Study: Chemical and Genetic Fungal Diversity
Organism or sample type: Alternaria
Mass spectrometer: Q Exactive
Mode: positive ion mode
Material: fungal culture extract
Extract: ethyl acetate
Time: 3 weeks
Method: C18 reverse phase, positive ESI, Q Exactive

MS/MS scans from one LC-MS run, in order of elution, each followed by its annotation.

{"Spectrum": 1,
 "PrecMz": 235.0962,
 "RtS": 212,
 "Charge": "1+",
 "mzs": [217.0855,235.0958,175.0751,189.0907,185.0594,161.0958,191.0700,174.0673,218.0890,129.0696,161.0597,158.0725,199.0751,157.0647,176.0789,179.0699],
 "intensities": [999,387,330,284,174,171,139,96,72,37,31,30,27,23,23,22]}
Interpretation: Likely formula C13H14O4 ([M+H]+, ion C13H15O4+).
Assigned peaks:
  m/z 235.0958 precursor
  m/z 217.0855 C13H13O3+ (H2O lost)
  m/z 191.0700 C11H11O3+ (C2H4O lost)
  m/z 189.0907 C12H13O2+ (CH2O2 lost)
  m/z 185.0594 C12H9O2+ (CH6O2 lost)
  m/z 175.0751 C11H11O2+ (C2H4O2 lost)
  m/z 161.0958 C11H13O+ (C2H2O3 lost)

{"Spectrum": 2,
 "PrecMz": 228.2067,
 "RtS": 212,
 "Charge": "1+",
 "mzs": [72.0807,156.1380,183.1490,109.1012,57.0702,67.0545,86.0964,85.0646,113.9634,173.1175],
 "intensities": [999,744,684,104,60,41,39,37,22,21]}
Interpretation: The ion is C12H26N3O+.
Assigned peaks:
  m/z 183.1490 C10H19N2O+ (C2H7N lost)
  m/z 156.1380 C9H18NO+ (C3H8N2 lost)
  m/z 109.1012 C8H13+ (C4H13N3O lost)
  m/z 72.0807 C4H10N+ (C8H16N2O lost)
  m/z 67.0545 C5H7+ (C7H19N3O lost)
  m/z 57.0702 C4H9+ (C8H17N3O lost)

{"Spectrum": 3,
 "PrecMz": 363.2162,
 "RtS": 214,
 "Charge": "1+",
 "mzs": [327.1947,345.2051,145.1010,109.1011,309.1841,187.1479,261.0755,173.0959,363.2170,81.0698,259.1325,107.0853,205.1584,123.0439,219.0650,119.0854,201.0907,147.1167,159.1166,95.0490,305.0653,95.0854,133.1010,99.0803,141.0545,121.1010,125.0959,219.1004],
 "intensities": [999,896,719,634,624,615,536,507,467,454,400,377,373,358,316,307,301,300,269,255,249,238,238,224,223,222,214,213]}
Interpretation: The ion is C21H31O5+.
Assigned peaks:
  m/z 363.2170 precursor
  m/z 345.2051 C21H29O4+ (H2O lost)
  m/z 327.1947 C21H27O3+ (2 H2O lost)
  m/z 309.1841 C21H25O2+ (3 H2O lost)
  m/z 259.1325 C16H19O3+ (C5H12O2 lost)
  m/z 219.1004 C13H15O3+ (C8H16O2 lost)
  m/z 219.0650 C12H11O4+ (C9H20O lost)
  m/z 205.1584 C14H21O+ (C7H10O4 lost)
  m/z 201.0907 C13H13O2+ (C8H18O3 lost)
  m/z 187.1479 C14H19+ (C7H12O5 lost)
  m/z 173.0959 C12H13O+ (C9H18O4 lost)
  m/z 159.1166 C12H15+
  m/z 147.1167 C11H15+
  m/z 145.1010 C11H13+
  m/z 141.0545 C7H9O3+
  m/z 133.1010 C10H13+
  m/z 125.0959 C8H13O+
  m/z 123.0439 C7H7O2+
  m/z 119.0854 C9H11+
  m/z 109.1011 C8H13+
  m/z 107.0853 C8H11+
  m/z 99.0803 C6H11O+
  m/z 95.0854 C7H11+
  m/z 95.0490 C6H7O+
  m/z 81.0698 C6H9+

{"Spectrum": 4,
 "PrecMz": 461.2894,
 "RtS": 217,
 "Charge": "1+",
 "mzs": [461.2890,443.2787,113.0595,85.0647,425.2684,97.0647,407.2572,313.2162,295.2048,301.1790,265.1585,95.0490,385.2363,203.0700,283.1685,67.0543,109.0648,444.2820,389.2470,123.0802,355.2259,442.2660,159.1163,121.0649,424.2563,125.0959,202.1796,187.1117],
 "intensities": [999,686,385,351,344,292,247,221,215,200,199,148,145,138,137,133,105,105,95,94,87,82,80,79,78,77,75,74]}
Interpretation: The ion is C27H41O6+.
Assigned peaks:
  m/z 461.2890 precursor
  m/z 443.2787 C27H39O5+ (H2O lost)
  m/z 425.2684 C27H37O4+ (2 H2O lost)
  m/z 407.2572 C27H35O3+ (3 H2O lost)
  m/z 389.2470 C27H33O2+ (H8O4 lost)
  m/z 385.2363 C24H33O4+ (C3H8O2 lost)
  m/z 355.2259 C23H31O3+ (C4H10O3 lost)
  m/z 313.2162 C21H29O2+ (C6H12O4 lost)
  m/z 301.1790 C19H25O3+ (C8H16O3 lost)
  m/z 295.2048 C21H27O+ (C6H14O5 lost)
  m/z 283.1685 C19H23O2+ (C8H18O4 lost)
  m/z 203.0700 C12H11O3+
  m/z 187.1117 C13H15O+
  m/z 159.1163 C12H15+
  m/z 125.0959 C8H13O+
  m/z 123.0802 C8H11O+
  m/z 121.0649 C8H9O+
  m/z 113.0595 C6H9O2+
  m/z 109.0648 C7H9O+
  m/z 97.0647 C6H9O+
  m/z 95.0490 C6H7O+
  m/z 85.0647 C5H9O+
  m/z 67.0543 C5H7+

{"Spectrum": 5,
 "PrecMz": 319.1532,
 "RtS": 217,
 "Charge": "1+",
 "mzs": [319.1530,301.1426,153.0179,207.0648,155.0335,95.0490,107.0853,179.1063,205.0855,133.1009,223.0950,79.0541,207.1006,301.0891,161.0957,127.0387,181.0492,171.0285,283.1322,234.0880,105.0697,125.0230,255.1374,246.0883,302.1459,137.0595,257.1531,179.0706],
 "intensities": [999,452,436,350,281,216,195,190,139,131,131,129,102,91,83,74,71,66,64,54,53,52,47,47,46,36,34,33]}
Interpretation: The ion is C18H23O5+.
Assigned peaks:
  m/z 319.1530 precursor
  m/z 301.1426 C18H21O4+ (H2O lost)
  m/z 283.1322 C18H19O3+ (2 H2O lost)
  m/z 257.1531 C17H21O2+ (CH2O3 lost)
  m/z 255.1374 C17H19O2+ (CH2O2 + H2O lost)
  m/z 246.0883 C14H14O4+•
  m/z 234.0880 C13H14O4+•
  m/z 207.1006 C12H15O3+ (C6H8O2 lost)
  m/z 207.0648 C11H11O4+ (C7H12O lost)
  m/z 205.0855 C12H13O3+ (C6H10O2 lost)
  m/z 181.0492 C9H9O4+ (C9H14O lost)
  m/z 179.1063 C11H15O2+ (C7H8O3 lost)
  m/z 179.0706 C10H11O3+ (C8H12O2 lost)
  m/z 171.0285 C7H7O5+ (C11H16 lost)
  m/z 161.0957 C11H13O+ (C7H10O4 lost)
  m/z 155.0335 C7H7O4+ (C11H16O lost)
  m/z 153.0179 C7H5O4+ (C11H18O lost)
  m/z 137.0595 C8H9O2+ (C10H14O3 lost)
  m/z 133.1009 C10H13+ (C8H10O5 lost)
  m/z 127.0387 C6H7O3+ (C12H16O2 lost)
  m/z 125.0230 C6H5O3+ (C12H18O2 lost)
  m/z 107.0853 C8H11+
  m/z 105.0697 C8H9+
  m/z 95.0490 C6H7O+
  m/z 79.0541 C6H7+

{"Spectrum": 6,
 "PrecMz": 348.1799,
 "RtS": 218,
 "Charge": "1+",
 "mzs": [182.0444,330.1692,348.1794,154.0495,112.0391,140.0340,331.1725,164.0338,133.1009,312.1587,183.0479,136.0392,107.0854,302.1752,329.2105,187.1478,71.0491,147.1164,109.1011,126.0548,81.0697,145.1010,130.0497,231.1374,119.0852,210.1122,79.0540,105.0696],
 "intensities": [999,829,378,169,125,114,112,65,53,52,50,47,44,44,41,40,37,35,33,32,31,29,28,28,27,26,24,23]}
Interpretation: Likely formula C19H25NO5 ([M+H]+, ion C19H26NO5+).
Assigned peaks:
  m/z 348.1794 precursor
  m/z 330.1692 C19H24NO4+ (H2O lost)
  m/z 312.1587 C19H22NO3+ (2 H2O lost)
  m/z 302.1752 C18H24NO3+ (CH2O2 lost)
  m/z 182.0444 C8H8NO4+ (C11H18O lost)
  m/z 164.0338 C8H6NO3+ (C11H20O2 lost)
  m/z 154.0495 C7H8NO3+ (C12H18O2 lost)
  m/z 140.0340 C6H6NO3+
  m/z 136.0392 C7H6NO2+
  m/z 133.1009 C10H13+
  m/z 112.0391 C5H6NO2+
  m/z 107.0854 C8H11+

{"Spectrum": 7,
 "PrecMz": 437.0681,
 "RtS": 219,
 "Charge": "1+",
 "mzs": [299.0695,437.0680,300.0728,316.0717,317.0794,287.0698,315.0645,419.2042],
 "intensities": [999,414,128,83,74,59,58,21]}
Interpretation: No annotation.

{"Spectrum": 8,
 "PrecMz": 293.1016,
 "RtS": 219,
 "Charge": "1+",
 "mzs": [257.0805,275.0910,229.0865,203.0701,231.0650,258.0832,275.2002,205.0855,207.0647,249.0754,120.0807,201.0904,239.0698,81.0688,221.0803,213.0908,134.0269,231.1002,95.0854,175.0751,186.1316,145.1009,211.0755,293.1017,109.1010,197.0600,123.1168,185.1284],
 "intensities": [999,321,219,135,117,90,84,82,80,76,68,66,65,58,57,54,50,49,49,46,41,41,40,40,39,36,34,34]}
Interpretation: Likely formula C15H16O6 ([M+H]+, ion C15H17O6+).
Candidates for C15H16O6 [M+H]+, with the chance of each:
  Altenuene, COc1cc(O)c2c(c1)C1=CC(O)C(O)CC1(C)OC2=O: 0.24
  other: 0.76
Assigned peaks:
  m/z 293.1017 precursor
  m/z 275.0910 C15H15O5+ (H2O lost)
  m/z 257.0805 C15H13O4+ (2 H2O lost)
  m/z 249.0754 C13H13O5+ (C2H4O lost)
  m/z 239.0698 C15H11O3+ (3 H2O lost)
  m/z 231.1002 C14H15O3+ (CH2O3 lost)
  m/z 231.0650 C13H11O4+ (C2H6O2 lost)
  m/z 229.0865 C14H13O3+ (CH2O2 + H2O lost)
  m/z 221.0803 C12H13O4+ (C3H4O2 lost)
  m/z 213.0908 C14H13O2+ (CH4O4 lost)
  m/z 211.0755 C14H11O2+ (CH6O4 lost)
  m/z 207.0647 C11H11O4+ (C4H6O2 lost)
  m/z 205.0855 C12H13O3+ (C3H4O3 lost)
  m/z 203.0701 C12H11O3+ (C3H6O3 lost)
  m/z 201.0904 C13H13O2+ (C2H4O4 lost)
  m/z 175.0751 C11H11O2+ (C4H6O4 lost)
  m/z 145.1009 C11H13+ (C4H4O6 lost)
  m/z 95.0854 C7H11+ (C8H6O6 lost)
  m/z 81.0688 C6H9+
